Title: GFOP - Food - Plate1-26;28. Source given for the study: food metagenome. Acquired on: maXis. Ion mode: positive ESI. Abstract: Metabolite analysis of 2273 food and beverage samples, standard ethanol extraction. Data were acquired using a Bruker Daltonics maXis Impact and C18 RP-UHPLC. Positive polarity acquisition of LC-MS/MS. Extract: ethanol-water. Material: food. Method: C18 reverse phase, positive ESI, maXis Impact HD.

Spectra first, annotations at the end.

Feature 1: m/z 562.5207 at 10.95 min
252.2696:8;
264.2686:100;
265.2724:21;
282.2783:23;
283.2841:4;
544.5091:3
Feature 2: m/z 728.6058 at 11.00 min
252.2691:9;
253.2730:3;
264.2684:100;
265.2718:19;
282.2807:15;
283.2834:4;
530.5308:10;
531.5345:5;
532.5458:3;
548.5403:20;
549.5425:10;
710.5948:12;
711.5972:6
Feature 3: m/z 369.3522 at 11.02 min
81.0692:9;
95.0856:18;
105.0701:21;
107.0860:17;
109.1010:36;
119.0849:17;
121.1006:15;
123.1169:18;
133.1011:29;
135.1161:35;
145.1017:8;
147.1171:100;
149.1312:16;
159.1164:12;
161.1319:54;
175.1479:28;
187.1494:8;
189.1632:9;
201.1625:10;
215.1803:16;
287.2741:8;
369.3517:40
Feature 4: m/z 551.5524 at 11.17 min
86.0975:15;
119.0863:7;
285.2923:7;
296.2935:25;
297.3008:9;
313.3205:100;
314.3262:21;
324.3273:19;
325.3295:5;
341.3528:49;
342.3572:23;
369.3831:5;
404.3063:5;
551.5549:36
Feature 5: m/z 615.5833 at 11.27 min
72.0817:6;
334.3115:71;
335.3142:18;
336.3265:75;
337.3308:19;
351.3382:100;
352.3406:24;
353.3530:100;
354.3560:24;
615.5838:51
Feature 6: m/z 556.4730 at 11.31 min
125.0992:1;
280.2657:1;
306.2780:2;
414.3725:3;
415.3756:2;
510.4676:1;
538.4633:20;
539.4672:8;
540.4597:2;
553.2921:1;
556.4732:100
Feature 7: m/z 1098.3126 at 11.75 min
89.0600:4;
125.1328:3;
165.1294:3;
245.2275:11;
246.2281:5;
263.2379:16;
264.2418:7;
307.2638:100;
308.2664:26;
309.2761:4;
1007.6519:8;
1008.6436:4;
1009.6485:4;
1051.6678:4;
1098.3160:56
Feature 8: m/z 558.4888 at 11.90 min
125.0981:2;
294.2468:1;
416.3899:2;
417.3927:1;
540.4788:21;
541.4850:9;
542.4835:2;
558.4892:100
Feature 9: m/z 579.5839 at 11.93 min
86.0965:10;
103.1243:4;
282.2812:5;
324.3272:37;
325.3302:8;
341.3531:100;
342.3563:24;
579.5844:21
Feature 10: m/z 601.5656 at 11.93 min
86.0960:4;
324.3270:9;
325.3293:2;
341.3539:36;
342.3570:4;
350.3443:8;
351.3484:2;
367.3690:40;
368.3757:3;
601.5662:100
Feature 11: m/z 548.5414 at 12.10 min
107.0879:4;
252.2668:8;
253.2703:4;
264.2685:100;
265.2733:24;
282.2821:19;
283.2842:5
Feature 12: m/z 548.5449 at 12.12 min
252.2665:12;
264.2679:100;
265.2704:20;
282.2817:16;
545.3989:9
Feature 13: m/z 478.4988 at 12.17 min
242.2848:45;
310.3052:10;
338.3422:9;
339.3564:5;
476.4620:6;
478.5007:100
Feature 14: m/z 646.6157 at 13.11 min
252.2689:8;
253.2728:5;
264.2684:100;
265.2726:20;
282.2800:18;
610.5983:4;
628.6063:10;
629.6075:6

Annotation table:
1 (562.5207): Cer 18:1;O2/18:2, C36H67NO3, [M+H]+; ceramide by its class-specific fragments.
Peak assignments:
- 282.2783 C18H36NO+
- 264.2686 C18H34N+
2 (728.6058): Fragments are those of a hexosylceramide. Mass fits HexCer 18:1;O2/18:0, C42H81NO8, as [M+H]+. Double-bond positions are not determined.
Peak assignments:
- 710.5948 C42H80NO7+
- 548.5403 C36H70NO2+
- 530.5308 C36H68NO+
- 264.2684 C18H34N+
- 252.2691 C17H34N+
3 (369.3522): The ion is C27H45+. Class: Steroids and steroid derivatives.
Peak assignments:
- 369.3517 C27H45+ precursor
- 287.2741 C21H35+
- 215.1803 C16H23+
- 189.1632 C14H21+
- 175.1479 C13H19+
- 161.1319 C12H17+
- 159.1164 C12H15+
- 147.1171 C11H15+
- 145.1017 C11H13+
- 135.1161 C10H15+
- 133.1011 C10H13+
- 123.1169 C9H15+
- 121.1006 C9H13+
- 119.0849 C9H11+
- 109.1010 C8H13+
- 107.0860 C8H11+
- 105.0701 C8H9+
- 95.0856 C7H11+
- 81.0692 C6H9+
4 (551.5524): C35H71N2O2+; most likely C35H70N2O2 as [M+H]+. No structure assigned. Class: Fatty Acyls.
Chance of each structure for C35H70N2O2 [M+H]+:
- CCCCCCCCCCCCCCCC(=O)NCCCCCNC(=O)CCCCCCCCCCCCC (in silico): 18%
- something else: 82%
Peak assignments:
- 551.5549 C35H71N2O2+ precursor
- 369.3831 C23H49N2O+
- 341.3528 C21H45N2O+
- 324.3273 C21H42NO+
- 313.3205 C19H41N2O+
- 296.2935 C19H38NO+
- 119.0863 C9H11+
5 (615.5833): C40H75N2O2+; most likely C40H74N2O2 as [M+H]+. No structure assigned. Class: Fatty Acyls.
Chance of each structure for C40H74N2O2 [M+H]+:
- CCCCCC=CCC=CCCCCCCCC(=O)NCCCCNC(=O)CCCCCCCC=CCCCCCCCC (in silico): 18%
- CCCCCC=CCC=CCCCCCCCC(=O)NCC(C)CNC(=O)CCCCCCCC=CCCCCCCCC (in silico): 5%
- something else: 77%
Peak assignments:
- 615.5838 C40H75N2O2+ precursor
- 353.3530 C22H45N2O+
- 351.3382 C22H43N2O+
- 336.3265 C22H42NO+
- 334.3115 C22H40NO+
- 72.0817 C4H10N+
6 (556.4730): The ion is C36H62NO3+.
Peak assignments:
- 556.4732 C36H62NO3+ precursor
- 538.4633 C36H60NO2+
- 510.4676 C35H60NO+
- 414.3725 C28H48NO+
- 306.2780 C20H36NO+
7 (1098.3126): No confident match or formula.
8 (558.4888): The ion is C36H64NO3+.
Peak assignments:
- 558.4892 C36H64NO3+ precursor
- 540.4788 C36H62NO2+
- 416.3899 C28H50NO+
9 (579.5839): C37H75N2O2+; most likely C37H74N2O2 as [M+H]+. No structure assigned. Class: Fatty Acyls.
Chance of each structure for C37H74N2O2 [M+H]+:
- CCCCCCCCCCCCCCCC(=O)NCCCCCNC(=O)CCCCCCCCCCCCCCC (in silico): 19%
- something else: 81%
Peak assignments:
- 579.5844 C37H75N2O2+ precursor
- 341.3531 C21H45N2O+
- 324.3272 C21H42NO+
- 86.0965 C5H12N+
10 (601.5656): C37H74N2NaO2+; most likely C37H74N2O2 as [M+Na]+. No structure assigned. Class: Fatty Acyls. This ion alone may not settle the call.
Peak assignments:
- 601.5662 C37H74N2NaO2+ precursor
- 367.3690 C23H47N2O+
- 341.3539 C21H45N2O+
- 324.3270 C21H42NO+
- 86.0960 C5H12N+
11 (548.5414): Lipid: Cer 18:1;O2/18:0 (C36H71NO3, [M+H-H2O]+).
Peak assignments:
- 264.2685 C18H34N+
12 (548.5449): No confident match or formula.
13 (478.4988): The ion is C32H64NO+.
Chance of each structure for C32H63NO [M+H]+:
- N-tetradecyloctadec-9-enamide, CCCCCCCCC=CCCCCCCCC(=O)NCCCCCCCCCCCCCC: 40%
- N-[(Z)-hexadec-9-enyl]hexadecanamide, CCCCCCC=CCCCCCCCCNC(=O)CCCCCCCCCCCCCCC: 11%
- N-[(Z)-octadec-9-enyl]tetradecanamide, CCCCCCCCC=CCCCCCCCCNC(=O)CCCCCCCCCCCCC: 6%
- N-octadec-14-enyltetradecanamide, CCCC=CCCCCCCCCCCCCCNC(=O)CCCCCCCCCCCCC: 4%
- something else: 39%
Peak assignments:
- 478.5007 C32H64NO+ precursor
- 338.3422 C22H44NO+
- 242.2848 C16H36N+
14 (646.6157): [M+H]+ of Cer 18:1;O2/24:2, C42H79NO3 (rule-based lipid annotation).
Peak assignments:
- 282.2800 C18H36NO+
- 264.2684 C18H34N+
- 252.2689 C17H34N+
